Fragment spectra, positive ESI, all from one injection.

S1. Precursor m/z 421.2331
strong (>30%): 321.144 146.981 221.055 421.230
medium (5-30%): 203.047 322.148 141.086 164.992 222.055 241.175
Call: Likely formula C18H39O7P ([M+Na]+, ion C18H39NaO7P+). Likely class: Organic phosphoric acids and derivatives. Retention 387 s.
Peak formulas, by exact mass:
- 421.230 C18H39NaO7P+ (precursor)
- 321.144 C12H27NaO6P+
- 221.055 C6H15NaO5P+
- 164.992 C2H7NaO5P+
- 146.981 C2H5NaO4P+
Structure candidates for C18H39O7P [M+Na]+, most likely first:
- Tri(butoxyethyl)phosphate, CCCCOCCOP(=O)(OCCOCCCC)OCCOCCCC (0.16)
- something else (0.84)

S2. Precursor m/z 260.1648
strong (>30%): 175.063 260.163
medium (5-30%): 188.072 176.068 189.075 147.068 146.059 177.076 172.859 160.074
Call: Likely formula C16H21NO2 ([M+H]+, ion C16H22NO2+). Likely class: Quinolines and derivatives. Retention 477 s.
Peak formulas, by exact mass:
- 260.163 C16H22NO2+ (precursor)
- 175.063 C10H9NO2+•
- 147.068 C9H9NO+•
- 146.059 C9H8NO+
Structure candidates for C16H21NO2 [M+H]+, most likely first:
- 2-heptyl-3-hydroxy-4(1H)-Quinolone, CCCCCCCc1nc2ccccc2c(O)c1O (0.21)
- something else (0.79)

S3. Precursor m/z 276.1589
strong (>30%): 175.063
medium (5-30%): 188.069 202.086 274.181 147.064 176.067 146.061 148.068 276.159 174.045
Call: Likely formula C16H21NO3 ([M+H]+, ion C16H22NO3+). Retention 635 s.
Peak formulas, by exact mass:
- 276.159 C16H22NO3+ (precursor)
- 202.086 C12H12NO2+
- 175.063 C10H9NO2+•
- 146.061 C9H8NO+

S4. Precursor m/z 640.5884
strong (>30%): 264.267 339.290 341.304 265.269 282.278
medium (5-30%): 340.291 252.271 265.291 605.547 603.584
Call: Composition C39H78NO5+; not identified further. Likely class: Glycerolipids. Retention 707 s.
Peak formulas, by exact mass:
- 605.547 C39H73O4+
- 341.304 C21H41O3+
- 339.290 C21H39O3+
- 282.278 C18H36NO+
- 264.267 C18H34N+

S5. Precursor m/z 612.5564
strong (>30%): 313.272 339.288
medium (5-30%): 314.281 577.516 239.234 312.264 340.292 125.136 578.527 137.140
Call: DG 16:0_18:1, C37H70O5, [M+NH4]+; diacylglycerol by its class-specific fragments. Double-bond positions are not determined. Retention 775 s.
Peak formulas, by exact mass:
- 577.516 C37H69O4+
- 339.288 C21H39O3+
- 313.272 C19H37O3+

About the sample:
Species named by the depositors: Pseudomonas aeruginosa group
Mass spectrometer: maXis
Sample: setting: pH 8; material: sputum culture in artificial CF medium; health: cystic fibrosis
Data set: WinCF pH Experiments
Repository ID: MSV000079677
